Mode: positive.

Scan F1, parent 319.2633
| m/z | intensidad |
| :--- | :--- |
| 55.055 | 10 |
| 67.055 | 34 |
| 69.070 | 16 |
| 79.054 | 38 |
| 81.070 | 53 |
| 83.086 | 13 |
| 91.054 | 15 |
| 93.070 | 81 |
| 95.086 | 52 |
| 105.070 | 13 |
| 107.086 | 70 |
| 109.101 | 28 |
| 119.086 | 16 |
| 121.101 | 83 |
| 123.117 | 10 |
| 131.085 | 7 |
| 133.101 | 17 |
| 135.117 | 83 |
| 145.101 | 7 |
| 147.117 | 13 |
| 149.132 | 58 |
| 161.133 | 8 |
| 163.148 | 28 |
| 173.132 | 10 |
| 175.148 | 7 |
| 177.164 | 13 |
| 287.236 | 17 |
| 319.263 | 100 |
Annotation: Composition C21H35O2+; not identified further. Observed at 7.4 min.
Peak formulas, by exact mass: 319.263 precursor | 287.236 C20H31O+ loss of CH4O | 177.164 C13H21+ loss of C8H14O2 | 175.148 C13H19+ loss of C8H16O2 | 173.132 C13H17+ loss of C8H18O2 | 163.148 C12H19+ loss of C9H16O2 | 161.133 C12H17+ loss of C9H18O2 | 149.132 C11H17+ loss of C10H18O2 | 147.117 C11H15+ loss of C10H20O2 | 145.101 C11H13+ loss of C10H22O2 | 135.117 C10H15+ loss of C11H20O2 | 133.101 C10H13+ loss of C11H22O2 | 131.085 C10H11+ loss of C11H24O2 | 123.117 C9H15+ loss of C12H20O2 | 121.101 C9H13+ loss of C12H22O2 | 119.086 C9H11+ | 109.101 C8H13+ | 107.086 C8H11+ | 105.070 C8H9+ | 95.086 C7H11+ | 93.070 C7H9+ | 91.054 C7H7+ | 83.086 C6H11+ | 81.070 C6H9+ | 79.054 C6H7+ | 69.070 C5H9+ | 67.055 C5H7+ | 55.055 C4H7+

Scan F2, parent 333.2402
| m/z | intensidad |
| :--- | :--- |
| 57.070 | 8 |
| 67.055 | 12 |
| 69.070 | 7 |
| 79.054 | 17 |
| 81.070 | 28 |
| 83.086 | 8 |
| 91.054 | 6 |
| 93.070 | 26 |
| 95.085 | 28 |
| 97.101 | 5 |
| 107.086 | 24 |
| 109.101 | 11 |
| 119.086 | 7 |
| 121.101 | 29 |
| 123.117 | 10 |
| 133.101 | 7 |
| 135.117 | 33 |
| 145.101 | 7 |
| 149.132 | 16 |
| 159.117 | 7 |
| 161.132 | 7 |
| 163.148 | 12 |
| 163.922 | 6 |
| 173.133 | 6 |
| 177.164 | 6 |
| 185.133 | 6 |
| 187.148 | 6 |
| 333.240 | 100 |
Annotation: Composition C19H34NaO3+; not identified further. Another ion of the same compound would help confirm this. Observed at 7.3 min.
Peak formulas, by exact mass: 333.240 precursor | 177.164 C13H21+ loss of C6H13NaO3 | 173.133 C13H17+ loss of C6H17NaO3 | 163.148 C12H19+ loss of C7H15NaO3 | 161.132 C12H17+ loss of C7H17NaO3 | 159.117 C12H15+ loss of C7H19NaO3 | 149.132 C11H17+ loss of C8H17NaO3 | 145.101 C11H13+ loss of C8H21NaO3 | 135.117 C10H15+ loss of C9H19NaO3 | 133.101 C10H13+ | 123.117 C9H15+ | 121.101 C9H13+ | 119.086 C9H11+ | 109.101 C8H13+ | 107.086 C8H11+ | 97.101 C7H13+ | 95.085 C7H11+ | 93.070 C7H9+ | 91.054 C7H7+ | 83.086 C6H11+ | 81.070 C6H9+ | 79.054 C6H7+ | 69.070 C5H9+ | 67.055 C5H7+ | 57.070 C4H9+

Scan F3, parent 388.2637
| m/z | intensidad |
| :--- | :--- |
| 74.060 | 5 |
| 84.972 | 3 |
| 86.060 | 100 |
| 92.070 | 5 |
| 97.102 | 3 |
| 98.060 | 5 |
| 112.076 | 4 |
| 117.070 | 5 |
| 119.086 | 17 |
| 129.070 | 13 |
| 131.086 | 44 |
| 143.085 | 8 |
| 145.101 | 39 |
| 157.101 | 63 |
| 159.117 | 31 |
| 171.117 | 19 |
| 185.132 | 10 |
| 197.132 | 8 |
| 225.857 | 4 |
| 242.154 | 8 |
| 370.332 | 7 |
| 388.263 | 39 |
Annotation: Composition C27H34NO+; not identified further. Observed at 7.4 min.
Peak formulas, by exact mass: 388.263 precursor | 242.154 C16H20NO+ loss of C11H14 | 197.132 C15H17+ loss of C12H17NO | 185.132 C14H17+ | 171.117 C13H15+ | 159.117 C12H15+ | 157.101 C12H13+ | 145.101 C11H13+ | 143.085 C11H11+ | 131.086 C10H11+ | 129.070 C10H9+ | 119.086 C9H11+ | 117.070 C9H9+ | 98.060 C5H8NO+ | 86.060 C4H8NO+ | 74.060 C3H8NO+

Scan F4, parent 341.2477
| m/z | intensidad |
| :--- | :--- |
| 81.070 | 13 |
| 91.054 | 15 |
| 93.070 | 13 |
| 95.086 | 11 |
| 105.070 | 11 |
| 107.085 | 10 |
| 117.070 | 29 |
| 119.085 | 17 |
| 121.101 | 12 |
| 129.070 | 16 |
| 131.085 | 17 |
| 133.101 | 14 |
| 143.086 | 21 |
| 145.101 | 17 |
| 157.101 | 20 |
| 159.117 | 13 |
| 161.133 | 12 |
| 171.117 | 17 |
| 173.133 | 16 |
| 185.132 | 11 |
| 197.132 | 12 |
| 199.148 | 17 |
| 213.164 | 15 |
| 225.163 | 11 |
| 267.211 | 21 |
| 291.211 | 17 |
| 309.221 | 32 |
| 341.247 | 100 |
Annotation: Composition C23H33O2+; not identified further. Observed at 7.4 min.
Peak formulas, by exact mass: 341.247 precursor | 309.221 C22H29O+ loss of CH4O | 291.211 C22H27+ loss of CH6O2 | 267.211 C20H27+ loss of C3H6O2 | 225.163 C17H21+ loss of C6H12O2 | 213.164 C16H21+ loss of C7H12O2 | 199.148 C15H19+ loss of C8H14O2 | 197.132 C15H17+ loss of C8H16O2 | 185.132 C14H17+ loss of C9H16O2 | 173.133 C13H17+ loss of C10H16O2 | 171.117 C13H15+ loss of C10H18O2 | 161.133 C12H17+ loss of C11H16O2 | 159.117 C12H15+ loss of C11H18O2 | 157.101 C12H13+ loss of C11H20O2 | 145.101 C11H13+ loss of C12H20O2 | 143.086 C11H11+ loss of C12H22O2 | 133.101 C10H13+ | 131.085 C10H11+ | 129.070 C10H9+ | 121.101 C9H13+ | 119.085 C9H11+ | 117.070 C9H9+ | 107.085 C8H11+ | 105.070 C8H9+ | 95.086 C7H11+ | 93.070 C7H9+ | 91.054 C7H7+ | 81.070 C6H9+

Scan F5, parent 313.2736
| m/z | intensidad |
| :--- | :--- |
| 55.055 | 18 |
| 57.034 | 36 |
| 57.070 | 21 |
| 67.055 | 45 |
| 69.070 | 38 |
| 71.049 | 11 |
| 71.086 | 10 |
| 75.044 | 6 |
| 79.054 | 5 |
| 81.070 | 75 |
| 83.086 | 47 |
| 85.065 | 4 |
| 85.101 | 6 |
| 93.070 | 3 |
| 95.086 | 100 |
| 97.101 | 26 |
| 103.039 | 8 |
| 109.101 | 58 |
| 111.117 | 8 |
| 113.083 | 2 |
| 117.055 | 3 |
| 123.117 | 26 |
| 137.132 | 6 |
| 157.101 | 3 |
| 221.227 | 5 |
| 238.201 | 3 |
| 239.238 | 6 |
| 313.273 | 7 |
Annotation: Likely formula C19H36O3 ([M+H]+, ion C19H37O3+). Class: Fatty Acyls. Observed at 7.4 min.
Peak formulas, by exact mass: 313.273 precursor | 239.238 C16H31O+ loss of C3H6O2 | 221.227 C16H29+ loss of C3H8O3 | 137.132 C10H17+ loss of C9H20O3 | 123.117 C9H15+ loss of C10H22O3 | 111.117 C8H15+ | 109.101 C8H13+ | 103.039 C4H7O3+ | 97.101 C7H13+ | 95.086 C7H11+ | 85.101 C6H13+ | 83.086 C6H11+ | 81.070 C6H9+ | 79.054 C6H7+ | 75.044 C3H7O2+ | 71.086 C5H11+ | 71.049 C4H7O+ | 69.070 C5H9+ | 67.055 C5H7+ | 57.070 C4H9+ | 57.034 C3H5O+ | 55.055 C4H7+

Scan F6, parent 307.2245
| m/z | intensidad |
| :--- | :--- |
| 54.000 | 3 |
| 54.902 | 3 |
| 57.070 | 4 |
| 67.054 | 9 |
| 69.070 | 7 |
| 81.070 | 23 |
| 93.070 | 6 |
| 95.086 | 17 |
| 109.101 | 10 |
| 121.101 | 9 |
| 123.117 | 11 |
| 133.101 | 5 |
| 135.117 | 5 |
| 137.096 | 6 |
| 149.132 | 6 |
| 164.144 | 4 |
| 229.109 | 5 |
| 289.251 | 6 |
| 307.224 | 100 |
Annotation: Composition C17H32NaO3+; not identified further. Another ion of the same compound would help confirm this. Observed at 7.5 min.
Peak formulas, by exact mass: 307.224 precursor | 149.132 C11H17+ loss of C6H15NaO3 | 137.096 C9H13O+ loss of C8H19NaO2 | 135.117 C10H15+ loss of C7H17NaO3 | 133.101 C10H13+ loss of C7H19NaO3 | 123.117 C9H15+ loss of C8H17NaO3 | 121.101 C9H13+ loss of C8H19NaO3 | 109.101 C8H13+ loss of C9H19NaO3 | 95.086 C7H11+ | 93.070 C7H9+ | 81.070 C6H9+ | 69.070 C5H9+ | 67.054 C5H7+ | 57.070 C4H9+

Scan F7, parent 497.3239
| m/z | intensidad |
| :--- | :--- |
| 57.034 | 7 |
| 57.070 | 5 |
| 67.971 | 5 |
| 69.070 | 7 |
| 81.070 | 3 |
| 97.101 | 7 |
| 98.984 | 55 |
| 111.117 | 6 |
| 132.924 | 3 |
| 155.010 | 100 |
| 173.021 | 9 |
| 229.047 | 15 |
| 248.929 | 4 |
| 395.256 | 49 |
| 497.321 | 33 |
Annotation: [M+H]+ of LPG O-18:1, C24H49O8P. Observed at 7.4 min.
Peak formulas, by exact mass: 497.321 precursor | 395.256 C19H40O6P+ loss of C5H10O2 | 229.047 C6H14O7P+ | 173.021 C3H10O6P+ | 155.010 C3H8O5P+ | 111.117 C8H15+ | 98.984 H4O4P+ | 97.101 C7H13+ | 69.070 C5H9+ | 57.070 C4H9+ | 57.034 C3H5O+

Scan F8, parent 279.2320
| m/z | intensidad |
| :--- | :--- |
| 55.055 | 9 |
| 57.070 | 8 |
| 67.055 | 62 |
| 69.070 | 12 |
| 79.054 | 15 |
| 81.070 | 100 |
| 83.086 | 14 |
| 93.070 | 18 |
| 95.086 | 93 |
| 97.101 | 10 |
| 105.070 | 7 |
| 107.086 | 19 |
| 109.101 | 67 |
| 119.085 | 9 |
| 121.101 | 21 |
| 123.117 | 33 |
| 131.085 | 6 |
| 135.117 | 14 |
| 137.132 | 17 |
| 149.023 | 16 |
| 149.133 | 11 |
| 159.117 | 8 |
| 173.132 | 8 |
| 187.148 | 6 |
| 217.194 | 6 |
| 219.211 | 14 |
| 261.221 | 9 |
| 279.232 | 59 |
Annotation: Composition C18H31O2+; not identified further. Class: Fatty Acyls. Observed at 7.5 min.
Peak formulas, by exact mass: 279.232 precursor | 261.221 C18H29O+ loss of H2O | 219.211 C16H27+ loss of C2H4O2 | 217.194 C16H25+ loss of C2H6O2 | 149.133 C11H17+ loss of C7H14O2 | 137.132 C10H17+ loss of C8H14O2 | 135.117 C10H15+ loss of C8H16O2 | 131.085 C10H11+ loss of C8H20O2 | 123.117 C9H15+ loss of C9H16O2 | 121.101 C9H13+ loss of C9H18O2 | 119.085 C9H11+ loss of C9H20O2 | 109.101 C8H13+ loss of C10H18O2 | 107.086 C8H11+ loss of C10H20O2 | 105.070 C8H9+ loss of C10H22O2 | 97.101 C7H13+ loss of C11H18O2 | 95.086 C7H11+ loss of C11H20O2 | 93.070 C7H9+ loss of C11H22O2 | 83.086 C6H11+ loss of C12H20O2 | 81.070 C6H9+ loss of C12H22O2 | 79.054 C6H7+ | 69.070 C5H9+ | 67.055 C5H7+ | 57.070 C4H9+ | 55.055 C4H7+

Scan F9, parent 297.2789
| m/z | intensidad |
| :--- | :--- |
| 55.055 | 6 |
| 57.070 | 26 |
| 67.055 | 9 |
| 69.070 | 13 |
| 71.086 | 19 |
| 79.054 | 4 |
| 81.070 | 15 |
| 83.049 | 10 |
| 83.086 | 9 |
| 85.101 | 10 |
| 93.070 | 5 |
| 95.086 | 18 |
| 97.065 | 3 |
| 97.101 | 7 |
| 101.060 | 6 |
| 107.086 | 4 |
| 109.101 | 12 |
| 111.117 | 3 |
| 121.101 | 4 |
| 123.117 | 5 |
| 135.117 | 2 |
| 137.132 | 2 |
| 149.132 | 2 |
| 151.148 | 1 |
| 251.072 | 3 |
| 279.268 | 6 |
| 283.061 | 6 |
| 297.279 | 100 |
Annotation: Composition C19H37O2+; not identified further. Observed at 7.3 min.
Peak formulas, by exact mass: 297.279 precursor | 279.268 C19H35O+ loss of H2O | 151.148 C11H19+ loss of C8H18O2 | 149.132 C11H17+ loss of C8H20O2 | 137.132 C10H17+ loss of C9H20O2 | 135.117 C10H15+ loss of C9H22O2 | 123.117 C9H15+ loss of C10H22O2 | 121.101 C9H13+ loss of C10H24O2 | 111.117 C8H15+ loss of C11H22O2 | 109.101 C8H13+ loss of C11H24O2 | 107.086 C8H11+ loss of C11H26O2 | 101.060 C5H9O2+ loss of C14H28 | 97.101 C7H13+ | 97.065 C6H9O+ | 95.086 C7H11+ | 93.070 C7H9+ | 85.101 C6H13+ | 83.086 C6H11+ | 83.049 C5H7O+ | 81.070 C6H9+ | 79.054 C6H7+ | 71.086 C5H11+ | 69.070 C5H9+ | 67.055 C5H7+ | 57.070 C4H9+ | 55.055 C4H7+

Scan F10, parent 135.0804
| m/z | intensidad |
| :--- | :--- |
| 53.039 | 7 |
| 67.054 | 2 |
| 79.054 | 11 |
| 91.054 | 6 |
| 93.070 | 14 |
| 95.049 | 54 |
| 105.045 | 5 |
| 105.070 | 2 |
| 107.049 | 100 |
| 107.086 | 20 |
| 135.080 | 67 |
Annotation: Composition C9H11O+; not identified further. Class: Phenol ethers. Observed at 7.5 min.
Peak formulas, by exact mass: 135.080 precursor | 107.086 C8H11+ loss of CO | 107.049 C7H7O+ loss of C2H4 | 95.049 C6H7O+ loss of C3H4 | 93.070 C7H9+ loss of C2H2O | 91.054 C7H7+ loss of C2H4O | 79.054 C6H7+ loss of C3H4O | 53.039 C4H5+ loss of C5H6O

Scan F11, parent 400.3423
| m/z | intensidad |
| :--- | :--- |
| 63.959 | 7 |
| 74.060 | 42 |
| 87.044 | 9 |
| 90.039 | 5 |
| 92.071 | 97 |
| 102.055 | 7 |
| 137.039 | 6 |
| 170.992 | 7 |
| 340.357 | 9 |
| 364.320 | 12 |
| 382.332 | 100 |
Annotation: Composition C23H46NO4+; not identified further. Observed at 7.4 min.
Peak formulas, by exact mass: 382.332 C23H44NO3+ loss of H2O | 364.320 C23H42NO2+ loss of 2 H2O | 102.055 C4H8NO2+ | 92.071 C3H10NO2+ | 87.044 C4H7O2+ | 74.060 C3H8NO+

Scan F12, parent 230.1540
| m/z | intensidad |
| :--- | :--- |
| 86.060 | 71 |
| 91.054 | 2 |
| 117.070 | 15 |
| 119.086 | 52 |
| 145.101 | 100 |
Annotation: Composition C15H20NO+; not identified further. Observed at 7.4 min.
Peak formulas, by exact mass: 145.101 C11H13+ loss of C4H7NO | 119.086 C9H11+ loss of C6H9NO | 117.070 C9H9+ loss of C6H11NO | 86.060 C4H8NO+ loss of C11H12

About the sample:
Source given for the study: environmental samples
Instrument: Q Exactive
Method: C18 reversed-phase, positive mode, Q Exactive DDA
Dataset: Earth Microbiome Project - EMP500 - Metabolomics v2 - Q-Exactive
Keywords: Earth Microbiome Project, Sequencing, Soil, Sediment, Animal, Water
